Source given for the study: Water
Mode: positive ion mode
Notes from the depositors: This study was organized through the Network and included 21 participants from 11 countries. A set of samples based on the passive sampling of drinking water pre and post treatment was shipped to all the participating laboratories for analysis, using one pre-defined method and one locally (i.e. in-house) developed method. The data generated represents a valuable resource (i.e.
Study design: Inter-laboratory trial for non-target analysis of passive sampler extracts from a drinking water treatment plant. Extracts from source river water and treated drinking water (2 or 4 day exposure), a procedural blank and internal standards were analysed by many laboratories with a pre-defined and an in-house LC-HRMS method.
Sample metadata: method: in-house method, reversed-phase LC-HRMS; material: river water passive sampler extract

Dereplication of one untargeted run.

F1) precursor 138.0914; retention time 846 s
56.9657=32
69.0455=27
81.0704=7 C6H9+
92.0498=4
93.0703=8 C7H9+
97.0651=3
98.0969=9
99.1046=4
109.0524=78 C6H7NO+•
110.0605=100 C6H8NO+
111.0633=4
121.0398=35
121.0649=6 C8H9O+
138.0913=66 C8H12NO+ precursor
Best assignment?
Ion C8H12NO+, likely [M+H]+ of C8H11NO; structure open.
Candidates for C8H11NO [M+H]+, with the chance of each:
  4-(ethylamino)phenol, CCNc1ccc(O)cc1 15%
  none of these 85%

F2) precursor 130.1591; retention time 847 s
53.0030=1
57.0707=22 C4H9+
58.0660=7 C3H8N+
58.0740=1
72.0814=7 C4H10N+
74.0971=5 C4H12N+
75.0559=2
85.1018=43 C6H13+
86.0968=2
86.1052=2
103.0870=6
130.1591=100 C8H20N+ precursor
What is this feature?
Ion formula C8H20N+; adduct and structure open. Likely class: Organonitrogen compounds.

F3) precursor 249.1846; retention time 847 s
59.0499=29 C3H7O+
69.0707=22 C5H9+
81.0706=19 C6H9+
95.0859=9 C7H11+
119.0858=27 C9H11+
123.1169=20 C9H15+
133.1011=37 C10H13+
167.1068=11 C10H15O2+
175.1480=100 C13H19+
176.1523=9
193.1224=21 C12H17O2+
207.1747=10 C14H23O+
231.1750=9 C16H23O+
249.1847=40 C16H25O2+ precursor
Annotation?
Ion formula C16H25O2+; adduct and structure open.

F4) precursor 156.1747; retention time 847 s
55.0550=3 C4H7+
58.0660=9 C3H8N+
69.0706=3 C5H9+
72.0814=3 C4H10N+
74.0970=3 C4H12N+
83.0862=2 C6H11+
95.0497=3
95.0860=2
100.1124=2 C6H14N+
126.1277=5 C8H16N+
140.1432=6 C9H18N+
141.0004=2
141.1512=2
156.1747=100 C10H22N+ precursor
What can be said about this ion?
Ion formula C10H22N+; adduct and structure open.
Candidates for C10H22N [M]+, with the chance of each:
  1,1,4,4-tetramethylazepan-1-ium, CC1(C)CCC[N+](C)(C)CC1 10%
  1,1,2,2,3,3-hexamethylpyrrolidin-1-ium, CC1(C)CC[N+](C)(C)C1(C)C 4%
  none of these 86%

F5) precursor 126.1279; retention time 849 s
55.0550=3
56.9656=3
58.0660=100 C3H8N+
59.0692=3
69.0708=2
81.0705=1
83.0859=1
84.9603=21
86.0970=27 C5H12N+
102.9706=3
109.1017=1
126.1278=27 C8H16N+ precursor
What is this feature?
Ion formula C8H16N+; adduct and structure open. Possibly formed in the source.

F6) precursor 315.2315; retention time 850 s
81.0705=28 C6H9+
93.0703=52 C7H9+
107.0856=16 C8H11+
109.1016=14 C8H13+
123.1174=13 C9H15+
135.1168=59 C10H15+
181.1217=16 C11H17O2+
193.1223=100 C12H17O2+
221.1536=14 C14H21O2+
233.1536=19 C15H21O2+
235.1691=21 C15H23O2+
259.1691=39 C17H23O2+
260.1730=13
315.2312=88 C21H31O2+ precursor
Annotation?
Ion C21H31O2+, likely [M+H]+ of C21H30O2; structure open.
Candidates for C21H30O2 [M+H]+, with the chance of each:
  delta9-Tetrahydrocannabinol, CCCCCc1cc(O)c2c(c1)OC(C)(C)C1CCC(C)=CC21 21%
  Cannabidiol, C=C(C)C1CCC(C)=CC1c1c(O)cc(CCCCC)cc1O 19%
  Isotetrahydrocannabinol, C=C(C)C1CCC2(C)CC1c1c(O)cc(CCCCC)cc1O2 4%
  C=C(C)C1CCC=C(C)C1c1c(O)cc(CCCCC)cc1O 4%
  CC=CC1CCC(C)=CC1c1c(O)cc(CCCCC)cc1O 4%
  none of these 48%

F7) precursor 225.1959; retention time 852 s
58.0660=4 C3H8N+
69.0455=7 C3H5N2+
90.9773=1
91.0546=2
93.0705=4 C7H9+
95.0608=4
117.9800=2
121.0649=2
155.9749=1
161.9692=1
165.0546=9
207.1855=100 C13H23N2+
208.1892=13
225.1958=46 C13H25N2O+ precursor
What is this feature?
Ion C13H25N2O+, likely [M+H]+ of C13H24N2O; structure open.
Candidates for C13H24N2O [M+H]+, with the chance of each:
  1-(1H-imidazol-2-yl)decan-1-ol, CCCCCCCCCC(O)c1ncc[nH]1 36%
  1-(1H-imidazol-2-yl)decan-2-ol, CCCCCCCCC(O)Cc1ncc[nH]1 12%
  CCCCCCCCCC(O)c1cnc[nH]1 (in silico) 4%
  none of these 48%

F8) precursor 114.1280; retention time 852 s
55.0551=8 C4H7+
56.0586=1
58.0660=1 C3H8N+
69.0706=6 C5H9+
70.0657=2 C4H8N+
71.0862=1 C5H11+
74.0970=1 C4H12N+
79.0550=1
97.1016=3 C7H13+
98.0969=1 C6H12N+
114.1280=100 C7H16N+ precursor
What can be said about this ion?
Ion C7H16N+, likely [M+H]+ of C7H15N; structure open.
Candidates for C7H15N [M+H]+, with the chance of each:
  Azocane, C1CCCNCCC1 10%
  2,6-Dimethylpiperidine, CC1CCCC(C)N1 4%
  hept-6-en-1-amine, C=CCCCCCN 3%
  N-ethenyl-3-methylbutan-1-amine, C=CNCCC(C)C 3%
  none of these 80%

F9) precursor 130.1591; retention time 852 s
57.0708=25 C4H9+
58.0659=6 C3H8N+
61.0764=1
72.0815=3 C4H10N+
74.0972=4 C4H12N+
75.0561=1
85.1018=45 C6H13+
86.1051=2
103.0871=5
130.1591=100 C8H20N+ precursor
Annotation?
Ion formula C8H20N+; adduct and structure open. Likely class: Organonitrogen compounds.

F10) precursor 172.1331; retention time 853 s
58.0660=23
67.0550=57 C5H7+
72.0452=12
74.0607=88
83.0861=13 C6H11+
86.0606=18
89.0714=15
99.0808=30 C6H11O+
100.1125=52
109.1015=100 C8H13+
126.0914=21
130.1590=11
155.1065=10 C9H15O2+
172.1330=10 C9H18NO2+ precursor
Which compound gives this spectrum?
Ion formula C9H18NO2+; adduct and structure open.

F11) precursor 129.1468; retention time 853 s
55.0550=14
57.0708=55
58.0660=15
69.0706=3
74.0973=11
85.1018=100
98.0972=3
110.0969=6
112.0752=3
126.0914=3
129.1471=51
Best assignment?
No confident match or formula.

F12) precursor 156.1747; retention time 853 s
53.0394=11 C4H5+
57.0706=11 C4H9+
58.0659=13 C3H8N+
74.0972=14 C4H12N+
95.0496=38
95.0860=27
100.1125=18 C6H14N+
102.0917=20
105.0450=12
125.0027=15
126.1279=100 C8H16N+
140.1433=61 C9H18N+
141.0002=21
141.1514=37
Identity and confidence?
Ion formula C10H22N+; adduct and structure open.

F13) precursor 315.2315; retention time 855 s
81.0704=33 C6H9+
93.0703=56 C7H9+
107.0858=17 C8H11+
109.1014=18 C8H13+
123.1168=14 C9H15+
135.1167=69 C10H15+
181.1223=20 C11H17O2+
193.1222=100 C12H17O2+
194.1253=13
221.1532=14 C14H21O2+
233.1531=21 C15H21O2+
235.1684=24 C15H23O2+
259.1686=52 C17H23O2+
315.2310=98 C21H31O2+ precursor
Which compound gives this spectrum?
Ion C21H31O2+, likely [M+H]+ of C21H30O2; structure open.
Candidates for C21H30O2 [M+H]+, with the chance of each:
  delta9-Tetrahydrocannabinol, CCCCCc1cc(O)c2c(c1)OC(C)(C)C1CCC(C)=CC21 21%
  Cannabidiol, C=C(C)C1CCC(C)=CC1c1c(O)cc(CCCCC)cc1O 19%
  Isotetrahydrocannabinol, C=C(C)C1CCC2(C)CC1c1c(O)cc(CCCCC)cc1O2 4%
  C=C(C)C1CCC=C(C)C1c1c(O)cc(CCCCC)cc1O 4%
  CC=CC1CCC(C)=CC1c1c(O)cc(CCCCC)cc1O 4%
  none of these 48%

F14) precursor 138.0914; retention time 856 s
56.9657=27
69.0455=23
81.0703=5 C6H9+
92.0500=5 C6H6N+
93.0705=6 C7H9+
95.0861=3
98.0967=6
99.1045=2
109.0525=57 C6H7NO+•
110.0604=100 C6H8NO+
111.0637=6
121.0399=31
121.0649=7 C8H9O+
138.0913=54 C8H12NO+ precursor
What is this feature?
Ion C8H12NO+, likely [M+H]+ of C8H11NO; structure open.
Candidates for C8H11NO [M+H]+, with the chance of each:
  4-(ethylamino)phenol, CCNc1ccc(O)cc1 15%
  none of these 85%

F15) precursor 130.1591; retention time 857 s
53.0029=2
57.0708=24 C4H9+
58.0659=8 C3H8N+
72.0815=10 C4H10N+
72.9000=1
74.0970=2
75.0560=2
84.0812=1
85.1018=46 C6H13+
86.1050=6
103.0868=7
130.1591=100 C8H20N+ precursor
Best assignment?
Ion formula C8H20N+; adduct and structure open.

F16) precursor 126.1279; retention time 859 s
55.0551=3
56.9656=1
58.0660=100 C3H8N+
59.0692=3
81.0704=2
84.0813=3
84.9603=20
86.0970=29 C5H12N+
102.9706=4
109.1018=1
126.1279=25 C8H16N+ precursor
Identity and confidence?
Ion formula C8H16N+; adduct and structure open. Possibly formed in the source.

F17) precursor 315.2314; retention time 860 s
81.0704=30 C6H9+
93.0704=55 C7H9+
107.0860=18 C8H11+
109.1014=18 C8H13+
135.1169=54 C10H15+
181.1223=18 C11H17O2+
193.1223=100 C12H17O2+
194.1259=15
221.1531=13 C14H21O2+
233.1538=21 C15H21O2+
235.1694=20 C15H23O2+
259.1686=37 C17H23O2+
260.1728=13
315.2315=86 C21H31O2+ precursor
Identity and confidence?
Ion C21H31O2+, likely [M+H]+ of C21H30O2; structure open.
Candidates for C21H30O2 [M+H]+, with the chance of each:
  delta9-Tetrahydrocannabinol, CCCCCc1cc(O)c2c(c1)OC(C)(C)C1CCC(C)=CC21 21%
  Cannabidiol, C=C(C)C1CCC(C)=CC1c1c(O)cc(CCCCC)cc1O 19%
  Isotetrahydrocannabinol, C=C(C)C1CCC2(C)CC1c1c(O)cc(CCCCC)cc1O2 4%
  C=C(C)C1CCC=C(C)C1c1c(O)cc(CCCCC)cc1O 4%
  CC=CC1CCC(C)=CC1c1c(O)cc(CCCCC)cc1O 4%
  none of these 48%

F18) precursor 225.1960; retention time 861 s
58.0659=2
60.0814=2
69.0455=7 C3H5N2+
79.0546=1
93.0701=6 C7H9+
95.0604=5 C5H7N2+
113.9638=3
121.0649=3
159.9691=2
161.9694=2
165.0543=6
207.1855=100 C13H23N2+
208.1888=14
225.1957=52 C13H25N2O+ precursor
Best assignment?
Ion C13H25N2O+, likely [M+H]+ of C13H24N2O; structure open.
Candidates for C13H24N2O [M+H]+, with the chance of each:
  1-(1H-imidazol-2-yl)decan-1-ol, CCCCCCCCCC(O)c1ncc[nH]1 36%
  1-(1H-imidazol-2-yl)decan-2-ol, CCCCCCCCC(O)Cc1ncc[nH]1 12%
  CCCCCCCCCC(O)c1cnc[nH]1 (in silico) 4%
  none of these 48%

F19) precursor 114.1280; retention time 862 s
55.0551=8 C4H7+
69.0706=7 C5H9+
70.0658=1 C4H8N+
71.0862=2 C5H11+
79.0549=1
97.1015=3 C7H13+
114.1279=100 C7H16N+ precursor
What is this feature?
Ion C7H16N+, likely [M+H]+ of C7H15N; structure open.
Candidates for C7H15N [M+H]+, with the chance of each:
  Azocane, C1CCCNCCC1 10%
  2,6-Dimethylpiperidine, CC1CCCC(C)N1 4%
  hept-6-en-1-amine, C=CCCCCCN 3%
  N-ethenyl-3-methylbutan-1-amine, C=CNCCC(C)C 3%
  none of these 80%

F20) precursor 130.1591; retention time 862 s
57.0708=24 C4H9+
58.0659=6 C3H8N+
72.0814=6 C4H10N+
74.0970=2 C4H12N+
75.0560=2
85.1017=41 C6H13+
86.1049=2
103.0871=5
130.1590=100 C8H20N+ precursor
Which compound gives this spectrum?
Ion formula C8H20N+; adduct and structure open.

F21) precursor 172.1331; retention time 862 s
58.0660=20
67.0550=47 C5H7+
72.0451=9
74.0607=75
83.0861=12 C6H11+
86.0608=14
89.0715=14
99.0809=28 C6H11O+
100.1124=47
109.1014=100 C8H13+
126.0914=19
130.1586=11
155.1066=13 C9H15O2+
172.1331=11 C9H18NO2+ precursor
Best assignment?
Ion formula C9H18NO2+; adduct and structure open.

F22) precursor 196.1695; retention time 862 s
54.0336=45 C3H4N+
55.0551=53 C4H7+
55.9744=43
57.0706=50 C4H9+
69.0705=100 C5H9+
81.0702=53 C6H9+
83.0859=77 C6H11+
97.1017=59 C7H13+
140.9999=54
What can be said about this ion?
Ion formula C12H22NO+; adduct and structure open.

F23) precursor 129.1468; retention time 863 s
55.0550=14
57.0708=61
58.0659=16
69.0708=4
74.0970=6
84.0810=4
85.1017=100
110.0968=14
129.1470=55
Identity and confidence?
Unassigned.

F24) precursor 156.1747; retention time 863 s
57.0707=15 C4H9+
58.0659=17 C3H8N+
69.0707=15 C5H9+
74.0971=14 C4H12N+
95.0496=55
95.0860=34
97.1016=24 C7H13+
100.1124=15 C6H14N+
102.0917=20
125.0025=18
126.1278=100 C8H16N+
140.1433=83 C9H18N+
141.0004=25
141.1514=34
Identity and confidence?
Ion formula C10H22N+; adduct and structure open.

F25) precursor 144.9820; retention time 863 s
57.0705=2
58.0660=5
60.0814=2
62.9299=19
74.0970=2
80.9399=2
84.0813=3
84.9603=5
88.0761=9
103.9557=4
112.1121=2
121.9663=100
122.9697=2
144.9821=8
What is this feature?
No annotation.

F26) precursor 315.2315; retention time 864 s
81.0704=32 C6H9+
93.0703=52 C7H9+
107.0858=15 C8H11+
109.1016=19 C8H13+
135.1168=64 C10H15+
181.1219=20 C11H17O2+
193.1221=100 C12H17O2+
207.1377=15 C13H19O2+
221.1532=16 C14H21O2+
231.1373=13 C15H19O2+
233.1537=19 C15H21O2+
235.1686=21 C15H23O2+
259.1688=42 C17H23O2+
315.2313=98 C21H31O2+ precursor
Which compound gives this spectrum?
Ion C21H31O2+, likely [M+H]+ of C21H30O2; structure open.
Candidates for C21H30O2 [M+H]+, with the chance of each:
  delta9-Tetrahydrocannabinol, CCCCCc1cc(O)c2c(c1)OC(C)(C)C1CCC(C)=CC21 21%
  Cannabidiol, C=C(C)C1CCC(C)=CC1c1c(O)cc(CCCCC)cc1O 19%
  Isotetrahydrocannabinol, C=C(C)C1CCC2(C)CC1c1c(O)cc(CCCCC)cc1O2 4%
  C=C(C)C1CCC=C(C)C1c1c(O)cc(CCCCC)cc1O 4%
  CC=CC1CCC(C)=CC1c1c(O)cc(CCCCC)cc1O 4%
  none of these 48%

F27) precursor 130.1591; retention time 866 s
57.0708=25 C4H9+
58.0658=5 C3H8N+
61.0770=1
72.0814=8 C4H10N+
74.0971=2 C4H12N+
75.0559=2
85.1017=39 C6H13+
86.0970=2 C5H12N+
86.1050=5
99.8794=1
103.0869=7
130.1590=100 C8H20N+ precursor
Annotation?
Ion formula C8H20N+; adduct and structure open.

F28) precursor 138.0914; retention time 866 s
55.0550=3
56.9657=28
69.0455=29
81.0704=6 C6H9+
93.0701=8 C7H9+
97.0652=3
98.0964=5
99.1045=2
109.0525=63 C6H7NO+•
110.0604=100 C6H8NO+
111.0636=3
121.0398=30
121.0650=6 C8H9O+
138.0913=58 C8H12NO+ precursor
What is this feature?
Ion C8H12NO+, likely [M+H]+ of C8H11NO; structure open.
Candidates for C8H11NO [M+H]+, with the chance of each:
  4-(ethylamino)phenol, CCNc1ccc(O)cc1 15%
  none of these 85%

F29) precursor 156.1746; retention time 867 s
55.0551=3 C4H7+
58.0660=10 C3H8N+
69.0706=5 C5H9+
72.0814=2 C4H10N+
74.0970=2 C4H12N+
83.0860=2 C6H11+
95.0496=4
95.0859=2
125.0024=2
126.1277=6 C8H16N+
140.1430=6 C9H18N+
141.0003=2
141.1510=3
156.1746=100 C10H22N+ precursor
Annotation?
Ion formula C10H22N+; adduct and structure open.
Candidates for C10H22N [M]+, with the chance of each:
  1,1,4,4-tetramethylazepan-1-ium, CC1(C)CCC[N+](C)(C)CC1 10%
  1,1,2,2,3,3-hexamethylpyrrolidin-1-ium, CC1(C)CC[N+](C)(C)C1(C)C 4%
  none of these 86%

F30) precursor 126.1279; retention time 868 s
55.0551=1
56.9656=3
58.0660=100 C3H8N+
59.0693=3
69.0704=1
81.0704=1
84.0813=2
84.9601=18
86.0969=24 C5H12N+
102.9706=3
113.0346=1
126.1278=24 C8H16N+ precursor
Which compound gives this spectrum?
Ion formula C8H16N+; adduct and structure open. Possibly formed in the source.

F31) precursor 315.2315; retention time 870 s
81.0705=28 C6H9+
93.0703=55 C7H9+
107.0858=17 C8H11+
109.1016=18 C8H13+
135.1168=59 C10H15+
181.1225=19 C11H17O2+
193.1222=100 C12H17O2+
194.1259=12
207.1376=11 C13H19O2+
221.1535=12 C14H21O2+
233.1536=19 C15H21O2+
235.1693=21 C15H23O2+
259.1691=38 C17H23O2+
315.2314=76 C21H31O2+ precursor
Annotation?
Ion C21H31O2+, likely [M+H]+ of C21H30O2; structure open.
Candidates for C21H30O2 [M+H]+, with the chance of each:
  delta9-Tetrahydrocannabinol, CCCCCc1cc(O)c2c(c1)OC(C)(C)C1CCC(C)=CC21 21%
  Cannabidiol, C=C(C)C1CCC(C)=CC1c1c(O)cc(CCCCC)cc1O 19%
  Isotetrahydrocannabinol, C=C(C)C1CCC2(C)CC1c1c(O)cc(CCCCC)cc1O2 4%
  C=C(C)C1CCC=C(C)C1c1c(O)cc(CCCCC)cc1O 4%
  CC=CC1CCC(C)=CC1c1c(O)cc(CCCCC)cc1O 4%
  none of these 48%

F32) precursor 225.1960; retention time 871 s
58.0658=3
60.0815=2
69.0454=6 C3H5N2+
90.9772=2
93.0702=4 C7H9+
95.0606=4 C5H7N2+
117.9797=4
121.0648=3
141.9588=1
159.9683=1
165.0539=6
207.1855=100 C13H23N2+
208.1890=14
225.1959=41 C13H25N2O+ precursor
Which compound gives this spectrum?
Ion C13H25N2O+, likely [M+H]+ of C13H24N2O; structure open.
Candidates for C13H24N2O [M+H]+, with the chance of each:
  1-(1H-imidazol-2-yl)decan-1-ol, CCCCCCCCCC(O)c1ncc[nH]1 36%
  1-(1H-imidazol-2-yl)decan-2-ol, CCCCCCCCC(O)Cc1ncc[nH]1 12%
  CCCCCCCCCC(O)c1cnc[nH]1 (in silico) 4%
  none of these 48%

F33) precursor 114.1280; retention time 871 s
55.0551=7 C4H7+
58.0658=1 C3H8N+
69.0706=7 C5H9+
70.0659=1 C4H8N+
71.0861=2 C5H11+
79.0548=2
97.1017=3 C7H13+
114.1279=100 C7H16N+ precursor
Best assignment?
Ion C7H16N+, likely [M+H]+ of C7H15N; structure open.
Candidates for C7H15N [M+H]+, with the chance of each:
  Azocane, C1CCCNCCC1 10%
  2,6-Dimethylpiperidine, CC1CCCC(C)N1 4%
  hept-6-en-1-amine, C=CCCCCCN 3%
  N-ethenyl-3-methylbutan-1-amine, C=CNCCC(C)C 3%
  none of these 80%
